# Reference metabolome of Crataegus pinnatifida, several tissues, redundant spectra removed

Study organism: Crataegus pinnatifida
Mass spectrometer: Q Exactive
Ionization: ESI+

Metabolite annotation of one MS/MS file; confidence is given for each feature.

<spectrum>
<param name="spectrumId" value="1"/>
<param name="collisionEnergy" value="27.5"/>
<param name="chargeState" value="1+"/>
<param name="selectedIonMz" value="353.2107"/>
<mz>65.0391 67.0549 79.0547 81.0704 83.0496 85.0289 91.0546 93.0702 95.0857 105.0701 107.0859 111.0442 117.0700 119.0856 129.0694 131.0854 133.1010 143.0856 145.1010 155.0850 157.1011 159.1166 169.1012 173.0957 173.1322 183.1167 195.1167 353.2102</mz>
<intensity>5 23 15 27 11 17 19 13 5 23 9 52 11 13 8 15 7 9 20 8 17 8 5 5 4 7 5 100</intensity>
<annotation>"C5H5+" "C5H7+" "C6H7+" "C6H9+" "C5H7O+" "" "C7H7+" "C7H9+" "C7H11+" "C8H9+" "C8H11+" "C6H7O2+" "C9H9+" "C9H11+" "C10H9+" "C10H11+" "C10H13+" "C11H11+" "C11H13+" "C12H11+ (C11H18O3 lost)" "C12H13+ (C11H16O3 lost)" "C12H15+ (C11H14O3 lost)" "C13H13+ (C10H16O3 lost)" "" "" "C14H15+ (C9H14O3 lost)" "C15H15+ (C8H14O3 lost)" "precursor"</annotation>
</spectrum>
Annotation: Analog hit: Drospirenone | CC12CCC(=O)C=C1C1CC1C1C2CCC2(C)C1C1CC1C21CCC(=O)O1 | [M+H]+ | delta -14.0157 | -CH2. Likely C23H28O3, observed as [M+H]+. Treat the relationship as a lead only.

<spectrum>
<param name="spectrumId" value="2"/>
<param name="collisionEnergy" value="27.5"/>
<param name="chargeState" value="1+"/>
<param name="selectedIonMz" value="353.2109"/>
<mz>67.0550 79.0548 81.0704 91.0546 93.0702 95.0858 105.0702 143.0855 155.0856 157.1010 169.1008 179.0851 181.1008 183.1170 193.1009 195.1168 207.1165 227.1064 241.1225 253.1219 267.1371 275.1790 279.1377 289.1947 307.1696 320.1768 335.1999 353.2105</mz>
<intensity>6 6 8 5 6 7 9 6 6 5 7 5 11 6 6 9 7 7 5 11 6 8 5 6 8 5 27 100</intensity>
<annotation>"C5H7+" "C6H7+" "C6H9+" "C7H7+" "C7H9+" "C7H11+" "C8H9+" "C11H11+" "C12H11+ (C11H18O3 lost)" "C12H13+ (C11H16O3 lost)" "C13H13+ (C10H16O3 lost)" "C14H11+ (C9H18O3 lost)" "C14H13+ (C9H16O3 lost)" "C14H15+ (C9H14O3 lost)" "C15H13+ (C8H16O3 lost)" "C15H15+ (C8H14O3 lost)" "C16H15+ (C7H14O3 lost)" "C15H15O2+ (C8H14O lost)" "C16H17O2+ (C7H12O lost)" "C17H17O2+ (C6H12O lost)" "" "C21H23+ (C2H6O3 lost)" "C19H19O2+ (C4H10O lost)" "C22H25+ (CH2O2 + H2O lost)" "C21H23O2+ (C2H6O lost)" "C22H24O2+•" "C23H27O2+ (H2O lost)" "precursor"</annotation>
</spectrum>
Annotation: Composition C23H29O3+; not identified further.

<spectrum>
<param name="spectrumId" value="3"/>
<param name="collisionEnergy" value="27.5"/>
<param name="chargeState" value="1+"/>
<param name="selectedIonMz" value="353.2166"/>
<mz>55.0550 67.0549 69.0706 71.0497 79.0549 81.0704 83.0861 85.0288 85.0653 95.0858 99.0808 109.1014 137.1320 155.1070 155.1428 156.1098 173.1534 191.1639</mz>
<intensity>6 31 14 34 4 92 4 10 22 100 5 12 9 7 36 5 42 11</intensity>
<annotation>"C4H7+" "C5H7+" "C5H9+" "C4H7O+" "C6H7+" "C6H9+" "C6H11+" "C4H5O2+" "C5H9O+" "C7H11+" "C6H11O+" "C8H13+" "C10H17+" "C9H15O2+ (C7H18O6 lost)" "C10H19O+ (C6H14O7 lost)" "" "C10H21O2+ (C6H12O6 lost)" "C10H23O3+ (C6H10O5 lost)"</annotation>
</spectrum>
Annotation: Ion C16H33O8+, likely [M+H]+ of C16H32O8; structure open. Likely class: Fatty Acyls.

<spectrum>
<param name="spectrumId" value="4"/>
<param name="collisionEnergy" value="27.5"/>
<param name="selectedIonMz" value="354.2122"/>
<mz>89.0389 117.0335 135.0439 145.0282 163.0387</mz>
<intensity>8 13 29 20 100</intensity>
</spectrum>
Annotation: No annotation.

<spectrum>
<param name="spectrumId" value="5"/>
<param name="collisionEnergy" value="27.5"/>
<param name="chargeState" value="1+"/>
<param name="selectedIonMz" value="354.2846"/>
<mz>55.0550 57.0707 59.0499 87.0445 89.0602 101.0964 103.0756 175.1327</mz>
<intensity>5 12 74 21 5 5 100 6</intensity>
<annotation>"C4H7+" "C4H9+" "C3H7O+" "C4H7O2+" "C4H9O2+" "C6H13O+" "C5H11O2+" "C9H19O3+ (C8H21NO3 lost)"</annotation>
</spectrum>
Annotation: Ion C17H40NO6+, likely [M+NH4]+ of C17H36O6; structure open. Likely class: Organooxygen compounds.
Chance of each structure for C17H36O6 [M+NH4]+: CCCCOCCOCCOCOCCOCCOCCCC 42%; other 58%
